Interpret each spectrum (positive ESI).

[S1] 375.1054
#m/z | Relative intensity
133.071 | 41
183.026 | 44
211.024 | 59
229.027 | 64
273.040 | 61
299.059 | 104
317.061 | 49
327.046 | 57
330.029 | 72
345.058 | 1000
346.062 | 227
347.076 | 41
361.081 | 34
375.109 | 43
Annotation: Likely formula C19H18O8 ([M+H]+, ion C19H19O8+). Likely class: Flavonoids. Observed at 4.6 min.
Fragment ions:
- 375.109: C19H19O8+ (precursor)
- 347.076: C17H15O8+ (C2H4 lost)
- 345.058: C17H13O8+ (C2H6 lost)
- 327.046: C17H11O7+ (C2H8O lost)
- 317.061: C16H13O7+ (C3H6O lost)
- 273.040: C14H9O6+
- 211.024: C9H7O6+
- 183.026: C8H7O5+

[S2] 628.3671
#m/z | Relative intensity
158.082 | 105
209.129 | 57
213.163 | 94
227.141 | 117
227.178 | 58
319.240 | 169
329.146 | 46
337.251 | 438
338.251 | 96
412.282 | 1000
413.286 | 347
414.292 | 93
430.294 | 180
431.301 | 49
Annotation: Likely formula C32H53NO11 ([M+H]+, ion C32H54NO11+). Observed at 4.7 min.
Fragment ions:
- 430.294: C26H40NO4+
- 338.251: C16H36NO6+
- 337.251: C24H33O+
- 319.240: C24H31+
- 227.178: C17H23+
- 227.141: C16H19O+
- 213.163: C16H21+
Chance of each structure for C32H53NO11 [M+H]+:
- CC(CCC(=O)NCC(=O)O)C1CCC2C3C(O)CC4CC(OC5OC(CO)C(O)C(O)C5O)CCC4(C)C3CC(O)C12C (in silico): 0.18
- none of these: 0.82

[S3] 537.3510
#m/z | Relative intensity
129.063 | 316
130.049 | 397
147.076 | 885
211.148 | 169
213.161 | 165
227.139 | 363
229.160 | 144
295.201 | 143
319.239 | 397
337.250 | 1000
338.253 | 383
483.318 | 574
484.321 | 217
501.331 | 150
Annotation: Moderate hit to Gln-CA, C(C)(CCC(=O)NC(CCC(N)=O)C(=O)O)C1CCC2C3C(O)CC4CC(O)CCC4(C)C3CC(O)C12C; C29H48N2O7 as [M+H]+. The formula is firmer than the structure. Observed at 4.8 min.
Fragment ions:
- 501.331: C29H45N2O5+ (2 H2O lost)
- 483.318: C29H43N2O4+ (3 H2O lost)
- 319.239: C19H31N2O2+
- 213.161: C16H21+
- 211.148: C16H19+
- 147.076: C5H11N2O3+
- 130.049: C5H8NO3+

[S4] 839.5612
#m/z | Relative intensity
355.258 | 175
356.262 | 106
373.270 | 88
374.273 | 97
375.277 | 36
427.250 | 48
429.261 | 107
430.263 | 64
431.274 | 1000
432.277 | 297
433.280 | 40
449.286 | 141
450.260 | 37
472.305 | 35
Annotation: Composition C48H80NaO10+; not identified further. Likely class: Steroids and steroid derivatives. Observed at 4.8 min.
Fragment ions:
- 427.250: C19H39O10+
- 355.258: C22H36NaO2+

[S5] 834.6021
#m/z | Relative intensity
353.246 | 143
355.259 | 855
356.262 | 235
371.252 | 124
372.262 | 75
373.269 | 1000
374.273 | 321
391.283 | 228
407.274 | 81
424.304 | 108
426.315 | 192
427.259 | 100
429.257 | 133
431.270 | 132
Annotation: Composition C48H84NO10+; not identified further. Observed at 4.8 min.
Fragment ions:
- 431.270: C33H35+
- 429.257: C33H33+
- 427.259: C30H35O2+
- 426.315: C31H40N+
- 424.304: C24H42NO5+
- 391.283: C24H39O4+
- 373.269: C24H37O3+
- 355.259: C24H35O2+
- 353.246: C24H33O2+

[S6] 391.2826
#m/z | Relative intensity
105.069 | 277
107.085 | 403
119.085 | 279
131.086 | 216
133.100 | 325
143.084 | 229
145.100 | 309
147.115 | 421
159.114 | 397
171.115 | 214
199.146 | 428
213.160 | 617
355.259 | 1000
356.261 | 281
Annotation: Composition C24H39O4+; not identified further. Co-elutes with S5, which gives this ion as a fragment: possibly formed in the source. Observed at 4.8 min.
Fragment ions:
- 355.259: C24H35O2+ (2 H2O lost)
- 199.146: C15H19+
- 171.115: C13H15+
- 145.100: C11H13+
- 143.084: C11H11+
- 133.100: C10H13+
- 131.086: C10H11+
- 119.085: C9H11+
- 107.085: C8H11+
- 105.069: C8H9+

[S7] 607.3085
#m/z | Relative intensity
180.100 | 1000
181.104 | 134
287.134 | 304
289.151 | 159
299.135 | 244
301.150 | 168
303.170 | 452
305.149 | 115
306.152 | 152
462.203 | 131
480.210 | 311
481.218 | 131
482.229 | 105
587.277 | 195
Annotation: Likely formula C33H42N4O7 ([M+H]+, ion C33H43N4O7+). Likely class: Tetrapyrroles and derivatives. Observed at 4.9 min.
Fragment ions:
- 481.218: C28H33O7+
- 480.210: C26H30N3O6+
- 306.152: C13H24NO7+
- 305.149: C16H21N2O4+
- 303.170: C17H23N2O3+
- 301.150: C12H21N4O5+
- 287.134: C11H19N4O5+
- 180.100: C10H14NO2+

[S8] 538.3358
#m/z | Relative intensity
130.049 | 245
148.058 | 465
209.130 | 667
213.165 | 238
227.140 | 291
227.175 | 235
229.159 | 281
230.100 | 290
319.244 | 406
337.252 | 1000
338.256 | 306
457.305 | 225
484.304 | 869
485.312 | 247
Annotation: Level 3: C29H47NO8 | [M+H]+ | Glu-CA or isomer | C12CC(O)C3(C)C(C(C)CCC(=O)NC(CCC(=O)O)C(=O)O)CCC3C1C(O)CC1CC(O)CCC12C. Observed at 4.9 min.
Fragment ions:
- 484.304: C29H42NO5+ (3 H2O lost)
- 319.244: C17H35O5+
- 230.100: C10H16NO5+
- 229.159: C16H21O+
- 209.130: C16H17+
- 148.058: C5H10NO4+
- 130.049: C5H8NO3+

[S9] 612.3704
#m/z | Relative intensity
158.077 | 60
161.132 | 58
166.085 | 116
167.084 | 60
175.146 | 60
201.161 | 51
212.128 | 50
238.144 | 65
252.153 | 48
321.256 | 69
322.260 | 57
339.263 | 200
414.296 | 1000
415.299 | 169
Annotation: Likely formula C32H53NO10 ([M+H]+, ion C32H54NO10+). Observed at 5.0 min.
Fragment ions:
- 414.296: C26H40NO3+
- 321.256: C24H33+
- 238.144: C13H20NO3+
- 212.128: C11H18NO3+
- 201.161: C15H21+
- 175.146: C13H19+
- 167.084: C13H11+
- 166.085: C9H12NO2+
- 161.132: C12H17+
Chance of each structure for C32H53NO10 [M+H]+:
- CC(CCC(=O)NCC(=O)O)C1CCC2C3C(O)CC4CC(OC5OC(CO)C(O)C(O)C5O)CCC4(C)C3CCC12C (in silico): 0.11
- CC(CCC(=O)NCC(=O)O)C1CCC2C3CCC4CC(OC5OC(CO)C(O)C(O)C5O)CCC4(C)C3CC(O)C12C: 0.06
- none of these: 0.83

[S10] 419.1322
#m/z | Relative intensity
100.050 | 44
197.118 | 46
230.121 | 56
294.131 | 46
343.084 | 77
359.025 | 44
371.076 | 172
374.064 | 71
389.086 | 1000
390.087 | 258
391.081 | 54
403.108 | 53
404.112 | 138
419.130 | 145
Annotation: Likely formula C21H22O9 ([M+H]+, ion C21H23O9+). Likely class: Flavonoids. Observed at 5.1 min.
Fragment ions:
- 419.130: C21H23O9+ (precursor)
- 389.086: C19H17O9+ (C2H6 lost)
- 371.076: C19H15O8+ (C2H8O lost)
Chance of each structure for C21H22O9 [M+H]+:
- Natsudaidain, COc1ccc(-c2oc3c(OC)c(OC)c(OC)c(OC)c3c(=O)c2O)cc1OC: 0.07
- 8-Hydroxy-3,5,7,3',4',5'-hexamethoxyflavone, COc1cc(-c2oc3c(O)c(OC)cc(OC)c3c(=O)c2OC)cc(OC)c1OC: 0.04
- none of these: 0.89

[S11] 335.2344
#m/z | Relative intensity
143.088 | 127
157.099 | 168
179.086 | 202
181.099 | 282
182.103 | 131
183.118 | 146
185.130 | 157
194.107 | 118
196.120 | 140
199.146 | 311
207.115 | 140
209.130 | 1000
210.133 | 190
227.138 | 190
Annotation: Composition C24H31O+; not identified further. May be an in-source fragment. Observed at 5.1 min.
Fragment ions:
- 209.130: C16H17+
- 207.115: C16H15+
- 199.146: C15H19+
- 185.130: C14H17+
- 181.099: C14H13+
- 179.086: C14H11+

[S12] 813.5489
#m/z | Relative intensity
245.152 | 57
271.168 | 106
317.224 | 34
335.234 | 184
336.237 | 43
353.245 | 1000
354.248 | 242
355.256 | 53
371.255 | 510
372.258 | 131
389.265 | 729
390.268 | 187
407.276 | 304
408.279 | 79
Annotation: Composition C48H77O10+; not identified further. Observed at 5.1 min.
Fragment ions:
- 407.276: C24H39O5+
- 389.265: C24H37O4+
- 371.255: C24H35O3+
- 353.245: C24H33O2+
- 335.234: C24H31O+
- 271.168: C18H23O2+
- 245.152: C16H21O2+

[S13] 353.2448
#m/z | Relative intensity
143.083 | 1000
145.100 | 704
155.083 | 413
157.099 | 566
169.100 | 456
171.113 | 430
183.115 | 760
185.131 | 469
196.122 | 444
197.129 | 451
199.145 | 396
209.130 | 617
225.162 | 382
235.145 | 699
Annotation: Composition C24H33O2+; not identified further. Likely class: Steroids and steroid derivatives. May be an in-source fragment. Observed at 5.1 min.
Fragment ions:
- 235.145: C18H19+
- 225.162: C17H21+
- 209.130: C16H17+
- 199.145: C15H19+
- 185.131: C14H17+
- 183.115: C14H15+
- 169.100: C13H13+
- 157.099: C12H13+
- 155.083: C12H11+
- 145.100: C11H13+
- 143.083: C11H11+

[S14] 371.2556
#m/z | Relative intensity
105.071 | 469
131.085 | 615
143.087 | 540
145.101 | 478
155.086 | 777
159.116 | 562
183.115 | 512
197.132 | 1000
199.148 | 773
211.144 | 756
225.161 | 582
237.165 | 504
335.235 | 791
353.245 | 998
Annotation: Composition C24H35O3+; not identified further. Likely class: Steroids and steroid derivatives. May be an in-source fragment. Co-elutes with S12, which gives this ion as a fragment: possibly formed in the source. Observed at 5.1 min.
Fragment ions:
- 353.245: C24H33O2+ (H2O lost)
- 335.235: C24H31O+ (2 H2O lost)
- 225.161: C17H21+
- 199.148: C15H19+
- 197.132: C15H17+
- 183.115: C14H15+
- 159.116: C12H15+
- 155.086: C12H11+
- 145.101: C11H13+
- 131.085: C10H11+

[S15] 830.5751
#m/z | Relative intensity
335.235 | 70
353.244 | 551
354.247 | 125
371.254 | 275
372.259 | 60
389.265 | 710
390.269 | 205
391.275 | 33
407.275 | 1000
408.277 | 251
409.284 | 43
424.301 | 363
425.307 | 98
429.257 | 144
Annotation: Composition C48H80NO10+; not identified further. This ion alone may not settle the call. Observed at 5.1 min.
Fragment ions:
- 429.257: C33H33+
- 407.275: C24H39O5+
- 389.265: C24H37O4+
- 371.254: C24H35O3+
- 353.244: C24H33O2+
- 335.235: C24H31O+

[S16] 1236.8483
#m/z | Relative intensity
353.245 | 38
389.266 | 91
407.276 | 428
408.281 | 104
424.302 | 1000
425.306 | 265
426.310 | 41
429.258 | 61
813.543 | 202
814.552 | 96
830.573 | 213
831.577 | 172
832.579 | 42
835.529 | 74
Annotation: No confident match or formula. Observed at 5.1 min.

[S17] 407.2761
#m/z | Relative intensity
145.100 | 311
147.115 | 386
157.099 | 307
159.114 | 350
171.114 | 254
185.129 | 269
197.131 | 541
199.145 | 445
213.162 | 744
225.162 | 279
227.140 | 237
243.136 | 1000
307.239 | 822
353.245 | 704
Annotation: Putatively 3-alpha-7-beta-12-keto (C24H38O5, [M+H]+): CC(CCC(=O)O)C1CCC2C3C(O)CC4CC(O)CCC4(C)C3CC(=O)C12C No standard was run, so an isomer is possible. Co-elutes with S15, which gives this ion as a fragment: possibly formed in the source. Observed at 5.2 min.
Fragment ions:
- 353.245: C24H33O2+ (3 H2O lost)
- 307.239: C23H31+
- 213.162: C16H21+
- 197.131: C15H17+
- 157.099: C12H13+
- 147.115: C11H15+
- 145.100: C11H13+

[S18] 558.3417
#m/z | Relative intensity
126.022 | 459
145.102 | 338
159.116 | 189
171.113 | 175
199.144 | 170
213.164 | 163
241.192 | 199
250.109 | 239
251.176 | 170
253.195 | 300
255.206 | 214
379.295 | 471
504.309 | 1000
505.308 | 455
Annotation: Likely formula C29H51NO7S ([M+H]+, ion C29H52NO7S+). Observed at 5.2 min.
Fragment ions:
- 504.309: C29H46NO4S+ (3 H2O lost)
- 379.295: C27H39O+
- 253.195: C19H25+
- 251.176: C19H23+
- 250.109: C10H20NO4S+
- 159.116: C12H15+
- 126.022: C2H8NO3S+
Chance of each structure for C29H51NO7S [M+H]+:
- CC(CCCC(C)C1CCC2C3C(O)CC4CC(O)CCC4(C)C3CC(O)C12C)C(=O)NCCS(=O)(=O)O: 0.45
- CC(CCCC(C)C1CCC2C3C(O)CC4CC(O)CC(O)C4(C)C3CCC12C)C(=O)NCCS(=O)(=O)O: 0.06
- none of these: 0.49

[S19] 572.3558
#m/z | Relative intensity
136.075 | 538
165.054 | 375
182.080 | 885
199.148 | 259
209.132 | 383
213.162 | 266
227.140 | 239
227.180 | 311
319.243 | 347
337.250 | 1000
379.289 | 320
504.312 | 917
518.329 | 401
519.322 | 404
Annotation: [M+H]+ of C33H49NO7: Tyr-CA, CC(CCC(=O)NC(Cc1ccc(O)cc1)C(=O)O)C1CCC2C3C(O)CC4CC(O)CCC4(C)C3CC(O)C12C, or an isomer much like it. Observed at 5.2 min.
Fragment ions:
- 337.250: C24H33O+
- 227.140: C16H19O+
- 213.162: C16H21+
- 209.132: C16H17+
- 199.148: C15H19+
- 182.080: C9H12NO3+
- 165.054: C9H9O3+
- 136.075: C8H10NO+
Chance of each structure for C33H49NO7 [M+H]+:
- Tyr-CA, CC(CCC(=O)NC(Cc1ccc(O)cc1)C(=O)O)C1CCC2C3C(O)CC4CC(O)CCC4(C)C3CC(O)C12C: 0.39
- CC(CCC(=O)NC(Cc1ccc(O)cc1)C(=O)O)C1C(O)CC2C3C(O)CC4CC(O)CCC4(C)C3CCC21C (in silico): 0.03
- none of these: 0.58

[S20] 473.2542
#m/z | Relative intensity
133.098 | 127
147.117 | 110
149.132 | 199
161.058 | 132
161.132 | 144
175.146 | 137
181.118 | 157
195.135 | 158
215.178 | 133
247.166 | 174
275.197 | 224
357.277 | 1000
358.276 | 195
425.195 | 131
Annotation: C24H40O7S, [M+H]+: Ursodeoxycholic acid 3-sulfate or an isomer (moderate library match). C(CC(=O)O)C(C)C1CCC2C3C(O)CC4CC(OS(=O)(=O)O)CCC4(C)C3CCC12C. Observed at 5.4 min.
Fragment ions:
- 275.197: C18H27O2+
- 247.166: C16H23O2+
- 215.178: C16H23+
- 195.135: C12H19O2+
- 175.146: C13H19+
- 161.132: C12H17+
- 149.132: C11H17+
- 147.117: C11H15+

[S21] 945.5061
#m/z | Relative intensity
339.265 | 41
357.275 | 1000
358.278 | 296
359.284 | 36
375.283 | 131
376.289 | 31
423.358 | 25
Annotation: Composition C48H81O14S2+; not identified further. Observed at 5.4 min.
Fragment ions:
- 357.275: C24H37O2+
- 339.265: C24H35O+
Chance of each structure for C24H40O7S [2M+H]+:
- Ursodeoxycholic acid 3-sulfate, CC(CCC(=O)O)C1CCC2C3C(O)CC4CC(OS(=O)(=O)O)CCC4(C)C3CCC12C: 0.13
- CC(CCC(=O)O)C1CCC2C3CCC4CC(OS(=O)(=O)O)CCC4(C)C3CC(O)C12C: 0.12
- deoxycholic acid 12-sulfate, CC(CCC(=O)O)C1CCC2C3CCC4CC(O)CCC4(C)C3CC(OS(=O)(=O)O)C12C: 0.06
- Chenodeoxycholic acid sulfate, CC(CCC(=O)O)C1CCC2C3C(OS(=O)(=O)O)CC4CC(O)CCC4(C)C3CCC12C: 0.04
- none of these: 0.65

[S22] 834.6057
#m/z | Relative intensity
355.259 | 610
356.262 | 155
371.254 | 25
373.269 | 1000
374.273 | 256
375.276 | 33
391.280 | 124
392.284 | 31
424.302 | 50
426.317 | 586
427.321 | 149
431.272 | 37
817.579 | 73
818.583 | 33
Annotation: Composition C48H84NO10+; not identified further. Likely class: Steroids and steroid derivatives. Observed at 5.4 min.
Fragment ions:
- 817.579: C48H81O10+ (NH3 lost)
- 426.317: C24H44NO5+
- 424.302: C24H42NO5+
- 391.280: C24H39O4+
- 373.269: C24H37O3+
- 355.259: C24H35O2+

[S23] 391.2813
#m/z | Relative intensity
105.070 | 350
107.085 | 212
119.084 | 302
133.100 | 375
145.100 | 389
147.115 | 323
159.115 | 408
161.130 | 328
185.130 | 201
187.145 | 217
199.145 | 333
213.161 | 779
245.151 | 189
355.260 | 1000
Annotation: C24H40O5, seen as [M+H-H2O]+. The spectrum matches cholic acid, CC(CCC(=O)O)C1CCC2C3C(O)CC4CC(O)CCC4(C)C3CC(O)C12C (MSI level 2). Could also be CC(CCC(=O)O)C1CCC2(O)C3C(O)CC4CC(O)CCC4(C)C3CCC12C. Observed at 5.5 min.
Fragment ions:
- 355.260: C24H35O2+ (2 H2O lost)
- 245.151: C16H21O2+
- 213.161: C16H21+
- 159.115: C12H15+
- 147.115: C11H15+
- 145.100: C11H13+
- 133.100: C10H13+
- 119.084: C9H11+
- 107.085: C8H11+
- 105.070: C8H9+

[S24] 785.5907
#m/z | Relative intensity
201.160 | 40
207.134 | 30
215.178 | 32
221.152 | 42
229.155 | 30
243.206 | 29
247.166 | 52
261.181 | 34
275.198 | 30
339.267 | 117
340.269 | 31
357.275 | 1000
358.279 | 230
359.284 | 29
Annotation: Composition C48H81O8+; not identified further. Observed at 5.6 min.
Fragment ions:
- 357.275: C24H37O2+
- 339.267: C24H35O+
- 247.166: C16H23O2+
- 221.152: C14H21O2+

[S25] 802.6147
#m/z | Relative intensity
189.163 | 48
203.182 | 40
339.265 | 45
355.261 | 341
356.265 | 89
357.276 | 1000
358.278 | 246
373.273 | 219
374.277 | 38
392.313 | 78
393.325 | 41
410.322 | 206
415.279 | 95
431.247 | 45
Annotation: Composition C48H84NO8+; not identified further. This ion alone may not settle the call. Observed at 5.6 min.
Fragment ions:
- 415.279: C26H39O4+
- 410.322: C24H44NO4+
- 392.313: C24H42NO3+
- 373.273: C24H37O3+
- 357.276: C24H37O2+
- 355.261: C24H35O2+
- 339.265: C24H35O+
- 189.163: C14H21+

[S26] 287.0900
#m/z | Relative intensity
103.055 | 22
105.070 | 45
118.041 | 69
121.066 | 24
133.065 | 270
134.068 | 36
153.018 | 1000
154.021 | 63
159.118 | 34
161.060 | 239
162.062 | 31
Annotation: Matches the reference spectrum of isosakuranetin. Formula C16H14O5, ion [M+H]+, structure c1(O)cc(O)cc2c1C(=O)CC(c1ccc(OC)cc1)O2. Observed at 5.6 min.
Fragment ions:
- 153.018: C7H5O4+
- 133.065: C9H9O+
- 105.070: C8H9+

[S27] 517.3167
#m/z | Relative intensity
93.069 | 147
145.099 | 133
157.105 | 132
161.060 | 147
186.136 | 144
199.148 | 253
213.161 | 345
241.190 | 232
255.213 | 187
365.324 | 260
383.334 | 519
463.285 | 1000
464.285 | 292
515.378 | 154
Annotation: Composition C27H49O7S+; not identified further. Observed at 5.7 min.
Fragment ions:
- 463.285: C27H43O4S+ (3 H2O lost)
- 383.334: C24H47OS+
- 365.324: C24H45S+
- 255.213: C16H31S+
- 199.148: C15H19+
- 157.105: C9H17S+
- 145.099: C11H13+
- 93.069: C7H9+

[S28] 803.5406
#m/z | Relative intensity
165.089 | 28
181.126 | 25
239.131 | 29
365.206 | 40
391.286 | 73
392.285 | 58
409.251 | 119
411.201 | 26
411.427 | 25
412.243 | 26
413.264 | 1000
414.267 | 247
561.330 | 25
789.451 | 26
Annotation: Composition C48H76NaO8+; not identified further. Likely class: Steroids and steroid derivatives. Observed at 5.8 min.

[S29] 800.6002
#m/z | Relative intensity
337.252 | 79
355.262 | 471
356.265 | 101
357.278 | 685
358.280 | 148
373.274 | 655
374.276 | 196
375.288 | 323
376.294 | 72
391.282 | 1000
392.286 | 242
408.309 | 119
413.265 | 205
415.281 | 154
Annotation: Composition C48H82NO8+; not identified further. Likely class: Steroids and steroid derivatives. Observed at 5.9 min.
Fragment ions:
- 415.281: C26H39O4+
- 413.265: C26H37O4+
- 408.309: C24H42NO4+
- 391.282: C24H39O4+
- 375.288: C24H39O3+
- 357.278: C24H37O2+
- 355.262: C24H35O2+
- 337.252: C24H33O+

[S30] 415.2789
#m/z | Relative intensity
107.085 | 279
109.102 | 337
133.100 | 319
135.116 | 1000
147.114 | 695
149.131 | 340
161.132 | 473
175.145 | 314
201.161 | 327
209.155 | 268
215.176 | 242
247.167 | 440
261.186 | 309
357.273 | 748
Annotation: Composition C24H40NaO4+; not identified further. Observed at 5.9 min.
Fragment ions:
- 357.273: C22H38NaO2+ (C2H2O2 lost)
- 161.132: C12H17+
- 149.131: C11H17+
- 135.116: C10H15+
- 133.100: C10H13+
- 109.102: C8H13+
- 107.085: C8H11+

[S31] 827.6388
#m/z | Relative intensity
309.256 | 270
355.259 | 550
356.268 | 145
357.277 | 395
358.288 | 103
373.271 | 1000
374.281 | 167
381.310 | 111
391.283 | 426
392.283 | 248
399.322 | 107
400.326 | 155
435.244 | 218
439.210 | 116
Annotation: Not annotated. Observed at 5.9 min.

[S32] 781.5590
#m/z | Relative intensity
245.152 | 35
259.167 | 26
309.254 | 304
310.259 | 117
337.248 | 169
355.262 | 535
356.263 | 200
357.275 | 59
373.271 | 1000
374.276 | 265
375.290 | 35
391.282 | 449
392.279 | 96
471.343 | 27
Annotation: Composition C48H77O8+; not identified further. Likely class: Steroids and steroid derivatives. Observed at 6.0 min.
Fragment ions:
- 391.282: C24H39O4+
- 373.271: C24H37O3+
- 357.275: C24H37O2+
- 355.262: C24H35O2+
- 337.248: C24H33O+
- 309.254: C23H33+

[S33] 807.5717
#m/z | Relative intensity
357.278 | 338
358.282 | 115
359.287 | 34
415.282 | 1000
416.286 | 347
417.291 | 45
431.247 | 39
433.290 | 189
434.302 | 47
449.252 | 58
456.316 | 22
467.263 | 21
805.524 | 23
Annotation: Composition C48H80NaO8+; not identified further. Observed at 6.2 min.
Fragment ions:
- 357.278: C24H37O2+

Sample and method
Organisms in the study include: Homo sapiens, Bacteria
MS platform: Orbitrap Fusion
Preparation in this study: Fecal samples; TMT MS3 quantitative proteomics on Orbitrap Fusion; metabolomics by LC-MS/MS on Bruker Maxis qTOF.
Dataset: UC Severity Multiomics MSV000082094
Tags: Ulcerative Colitis, Metaproteomics, Quantitative Proteomics
